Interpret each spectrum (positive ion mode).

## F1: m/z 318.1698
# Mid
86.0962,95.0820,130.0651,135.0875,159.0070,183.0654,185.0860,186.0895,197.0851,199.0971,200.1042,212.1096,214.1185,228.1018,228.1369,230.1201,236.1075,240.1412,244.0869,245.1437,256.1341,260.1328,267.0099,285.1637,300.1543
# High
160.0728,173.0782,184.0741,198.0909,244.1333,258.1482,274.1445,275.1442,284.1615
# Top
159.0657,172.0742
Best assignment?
Composition C18H24NO4+; not identified further. It comes off at 201 s.
Annotated peaks: 274.1445 C16H20NO3+ loss of C2H4O; 258.1482 C16H20NO2+ loss of C2H4O2; 256.1341 C16H18NO2+ loss of C2H6O2; 244.1333 C15H18NO2+ loss of C3H6O2; 236.1075 C16H14NO+ loss of C2H10O3; 228.1369 C15H18NO+ loss of C3H6O3; 228.1018 C14H14NO2+ loss of C4H10O2; 198.0909 C13H12NO+ loss of C5H12O3; 183.0654 C9H11O4+ loss of C9H13N; 159.0657 C7H11O4+ loss of C11H13N; 130.0651 C9H8N+ loss of C9H16O4; 86.0962 C5H12N+

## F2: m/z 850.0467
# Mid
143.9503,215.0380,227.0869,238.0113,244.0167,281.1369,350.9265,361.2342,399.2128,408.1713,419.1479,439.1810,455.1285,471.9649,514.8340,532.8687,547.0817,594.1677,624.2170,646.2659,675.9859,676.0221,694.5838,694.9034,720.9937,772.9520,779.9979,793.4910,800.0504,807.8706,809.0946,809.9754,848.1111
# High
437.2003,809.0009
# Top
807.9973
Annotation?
No confident match or formula. It comes off at 383 s.

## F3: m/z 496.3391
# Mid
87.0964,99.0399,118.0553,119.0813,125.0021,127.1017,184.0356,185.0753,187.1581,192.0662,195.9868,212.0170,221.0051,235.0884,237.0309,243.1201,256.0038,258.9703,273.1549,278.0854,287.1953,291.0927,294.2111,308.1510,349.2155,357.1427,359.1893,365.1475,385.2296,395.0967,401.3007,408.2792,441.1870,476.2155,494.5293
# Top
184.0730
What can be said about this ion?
Composition C24H51NO7P+; not identified further. It comes off at 397 s.
Annotated peaks: 349.2155 C17H34O5P+ loss of C7H17NO2; 192.0662 C10H10NO3+; 184.0730 C5H15NO4P+; 184.0356 C4H11NO5P+

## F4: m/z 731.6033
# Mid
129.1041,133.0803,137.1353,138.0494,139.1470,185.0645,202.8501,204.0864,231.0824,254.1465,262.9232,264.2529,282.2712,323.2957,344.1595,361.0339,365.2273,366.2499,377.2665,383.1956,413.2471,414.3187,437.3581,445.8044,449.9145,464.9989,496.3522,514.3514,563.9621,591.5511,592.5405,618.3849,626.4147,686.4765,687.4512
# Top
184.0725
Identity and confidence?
[M+H]+ of SM 36:1;O2, C41H83N2O6P (rule-based lipid annotation). It comes off at 481 s.
Annotated peaks: 592.5405 C34H75NO4P+ loss of C7H9NO2; 344.1595 C16H27NO5P+; 323.2957 C21H39O2+; 184.0725 C5H15NO4P+; 139.1470 C10H19+

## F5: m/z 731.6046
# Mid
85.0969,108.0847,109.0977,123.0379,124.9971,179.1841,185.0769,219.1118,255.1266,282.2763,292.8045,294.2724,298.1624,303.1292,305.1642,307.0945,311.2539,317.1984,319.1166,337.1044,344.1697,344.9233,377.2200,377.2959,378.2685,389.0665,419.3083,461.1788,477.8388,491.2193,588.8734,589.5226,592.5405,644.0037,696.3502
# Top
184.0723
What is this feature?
Level 3: SM 36:1;O2 | C41H83N2O6P | [M+H]+. It comes off at 483 s.
Annotated peaks: 592.5405 C34H75NO4P+ loss of C7H9NO2; 219.1118 C12H15N2O2+; 184.0723 C5H15NO4P+; 124.9971 C4HN2O3+

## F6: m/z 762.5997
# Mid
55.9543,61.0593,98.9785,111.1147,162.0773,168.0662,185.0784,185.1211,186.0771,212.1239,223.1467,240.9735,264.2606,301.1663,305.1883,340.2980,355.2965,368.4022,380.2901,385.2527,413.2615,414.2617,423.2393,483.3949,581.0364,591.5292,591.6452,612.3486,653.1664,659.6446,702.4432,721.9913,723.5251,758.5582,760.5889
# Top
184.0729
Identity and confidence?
[M+H]+ of PC 34:0, C42H84NO8P (rule-based lipid annotation). It comes off at 518 s.
Annotated peaks: 591.6452 C41H83O+ loss of CH2NO7P; 483.3949 C29H56O3P+; 380.2901 C19H43NO4P+; 340.2980 C24H38N+; 184.0729 C5H15NO4P+; 168.0662 C8H10NO3+; 162.0773 C6H12NO4+

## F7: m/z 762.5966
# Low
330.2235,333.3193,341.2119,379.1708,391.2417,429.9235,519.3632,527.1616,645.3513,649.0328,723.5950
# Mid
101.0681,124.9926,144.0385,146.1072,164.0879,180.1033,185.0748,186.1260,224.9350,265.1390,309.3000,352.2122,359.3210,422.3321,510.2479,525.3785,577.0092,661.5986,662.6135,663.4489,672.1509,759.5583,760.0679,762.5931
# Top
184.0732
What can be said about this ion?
PC 34:0, C42H84NO8P, [M+H]+; phosphatidylcholine by its class-specific fragments. It comes off at 542 s.
Annotated peaks: 762.5931 precursor; 723.5950 C40H84O8P+ loss of C2HN; 662.6135 C42H80NO4+ loss of H5O4P; 352.2122 C19H30NO5+; 341.2119 C22H29O3+; 330.2235 C24H28N+; 184.0732 C5H15NO4P+; 180.1033 C10H14NO2+

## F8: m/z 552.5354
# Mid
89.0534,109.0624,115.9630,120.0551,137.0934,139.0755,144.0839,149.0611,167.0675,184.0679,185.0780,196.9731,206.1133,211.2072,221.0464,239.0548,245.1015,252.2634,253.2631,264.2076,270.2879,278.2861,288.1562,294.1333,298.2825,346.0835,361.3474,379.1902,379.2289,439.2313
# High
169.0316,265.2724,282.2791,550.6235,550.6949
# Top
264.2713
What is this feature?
Cer 18:1;O2/17:0, C35H69NO3, [M+H]+; ceramide by its class-specific fragments. It comes off at 570 s.
Annotated peaks: 282.2791 C18H36NO+; 278.2861 C19H36N+; 211.2072 C14H27O+; 139.0755 C8H11O2+

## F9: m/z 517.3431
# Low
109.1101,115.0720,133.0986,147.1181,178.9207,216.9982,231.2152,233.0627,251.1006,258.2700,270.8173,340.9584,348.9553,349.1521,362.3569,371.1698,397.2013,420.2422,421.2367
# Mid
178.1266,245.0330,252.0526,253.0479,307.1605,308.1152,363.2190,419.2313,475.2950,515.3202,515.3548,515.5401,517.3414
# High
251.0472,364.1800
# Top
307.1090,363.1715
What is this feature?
Likely formula C31H49O4P ([M+H]+, ion C31H50O4P+). It comes off at 621 s.
Annotated peaks: 517.3414 precursor; 475.2950 C28H44O4P+ loss of C3H6; 419.2313 C24H36O4P+ loss of C7H14; 363.1715 C20H28O4P+ loss of C11H22; 307.1090 C16H20O4P+; 147.1181 C11H15+
Possible structures for C31H49O4P [M+H]+ (probability): CC(C)OP(=O)(Oc1ccc(C(C)(C)C)cc1C(C)(C)C)Oc1ccc(C(C)(C)C)cc1C(C)(C)C (in silico) (0.14); CCCOP(=O)(Oc1ccc(C(C)(C)C)cc1C(C)(C)C)Oc1ccc(C(C)(C)C)cc1C(C)(C)C (in silico) (0.06); something else (0.80)

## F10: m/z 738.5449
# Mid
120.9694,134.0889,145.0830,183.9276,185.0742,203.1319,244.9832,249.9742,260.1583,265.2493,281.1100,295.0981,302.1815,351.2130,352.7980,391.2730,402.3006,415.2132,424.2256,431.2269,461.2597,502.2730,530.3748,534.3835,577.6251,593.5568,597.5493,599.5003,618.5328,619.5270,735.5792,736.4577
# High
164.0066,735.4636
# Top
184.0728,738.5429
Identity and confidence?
Lipid: PC O-34:5 (C42H76NO7P, [M+H]+). It comes off at 636 s.
Annotated peaks: 738.5429 precursor; 424.2256 C22H35NO5P+; 402.3006 C25H40NO3+; 351.2130 C27H27+; 295.0981 C18H15O4+; 244.9832 C8H6O7P+; 184.0728 C5H15NO4P+; 120.9694 C2H2O4P+

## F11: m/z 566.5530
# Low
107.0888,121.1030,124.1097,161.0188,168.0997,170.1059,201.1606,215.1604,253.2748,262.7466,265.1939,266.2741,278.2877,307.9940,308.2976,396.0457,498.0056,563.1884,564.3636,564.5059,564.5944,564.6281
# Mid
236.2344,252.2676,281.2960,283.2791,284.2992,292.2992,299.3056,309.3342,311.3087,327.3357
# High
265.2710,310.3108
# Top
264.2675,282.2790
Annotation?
Level 3: Cer 18:1;O2/18:0 | C36H71NO3 | [M+H]+. Double-bond positions are not determined. It comes off at 662 s.
Annotated peaks: 310.3108 C20H40NO+; 292.2992 C20H38N+; 282.2790 C18H36NO+; 264.2675 C18H34N+; 252.2676 C17H34N+

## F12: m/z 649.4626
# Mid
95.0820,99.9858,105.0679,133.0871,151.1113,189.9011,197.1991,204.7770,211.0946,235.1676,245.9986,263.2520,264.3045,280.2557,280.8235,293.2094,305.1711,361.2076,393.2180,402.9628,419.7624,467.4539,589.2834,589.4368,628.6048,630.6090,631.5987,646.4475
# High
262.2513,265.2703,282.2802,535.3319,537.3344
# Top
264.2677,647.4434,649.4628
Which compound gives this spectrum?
No confident match or formula. It comes off at 667 s.

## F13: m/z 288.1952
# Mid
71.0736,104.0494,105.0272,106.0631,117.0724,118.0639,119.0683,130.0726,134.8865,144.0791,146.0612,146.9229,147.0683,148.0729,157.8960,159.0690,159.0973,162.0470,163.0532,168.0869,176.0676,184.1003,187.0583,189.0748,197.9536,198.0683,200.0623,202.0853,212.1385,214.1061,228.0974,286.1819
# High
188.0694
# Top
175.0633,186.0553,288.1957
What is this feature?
Composition C18H26NO2+; not identified further. It comes off at 743 s.
Annotated peaks: 288.1957 precursor; 202.0853 C12H12NO2+ loss of C6H14; 188.0694 C11H10NO2+ loss of C7H16; 146.0612 C9H8NO+ loss of C9H18O; 118.0639 C8H8N+ loss of C10H18O2; 104.0494 C7H6N+ loss of C11H20O2

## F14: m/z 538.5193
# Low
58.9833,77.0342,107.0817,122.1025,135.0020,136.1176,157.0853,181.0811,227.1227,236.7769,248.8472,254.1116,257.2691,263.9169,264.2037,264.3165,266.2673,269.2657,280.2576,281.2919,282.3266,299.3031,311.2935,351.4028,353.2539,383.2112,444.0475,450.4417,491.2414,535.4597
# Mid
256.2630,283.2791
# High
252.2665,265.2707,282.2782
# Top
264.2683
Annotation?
Lipid: Cer 18:1;O2/16:0 (C34H67NO3, [M+H]+). It comes off at 750 s.
Annotated peaks: 282.2782 C18H36NO+; 264.2683 C18H34N+; 256.2630 C16H34NO+; 252.2665 C17H34N+

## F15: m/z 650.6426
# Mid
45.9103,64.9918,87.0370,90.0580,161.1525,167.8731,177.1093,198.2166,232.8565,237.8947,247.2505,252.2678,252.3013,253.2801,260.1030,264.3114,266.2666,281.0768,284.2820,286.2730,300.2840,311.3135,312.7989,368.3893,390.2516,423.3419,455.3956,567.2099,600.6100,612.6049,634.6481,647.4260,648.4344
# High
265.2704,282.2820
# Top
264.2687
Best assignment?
Cer 18:1;O2/24:0, C42H83NO3, [M+H]+; ceramide by its class-specific fragments. It comes off at 766 s.
Annotated peaks: 600.6100 C41H78NO+ loss of CH6O2; 368.3893 C24H50NO+; 286.2730 C17H36NO2+; 264.2687 C18H34N+; 252.2678 C17H34N+; 161.1525 C9H21O2+

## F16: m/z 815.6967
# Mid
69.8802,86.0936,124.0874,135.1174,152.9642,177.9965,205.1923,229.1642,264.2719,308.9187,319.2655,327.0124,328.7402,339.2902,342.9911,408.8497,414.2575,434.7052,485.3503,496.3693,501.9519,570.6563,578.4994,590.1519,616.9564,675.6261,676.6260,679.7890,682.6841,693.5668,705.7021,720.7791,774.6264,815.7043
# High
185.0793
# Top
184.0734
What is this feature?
[M+H]+ of SM 42:1;O2, C47H95N2O6P (rule-based lipid annotation). It comes off at 800 s.
Annotated peaks: 815.7043 precursor; 319.2655 C21H35O2+; 205.1923 C10H25N2O2+; 184.0734 C5H15NO4P+; 135.1174 C10H15+

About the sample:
Study organism: Homo sapiens
Mass spectrometer: maXis
Preparation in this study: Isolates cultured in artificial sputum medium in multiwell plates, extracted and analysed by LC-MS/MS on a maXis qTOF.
Medium: artificial sputum medium
Material: culture
Title: CF Strains ASM Media
Repository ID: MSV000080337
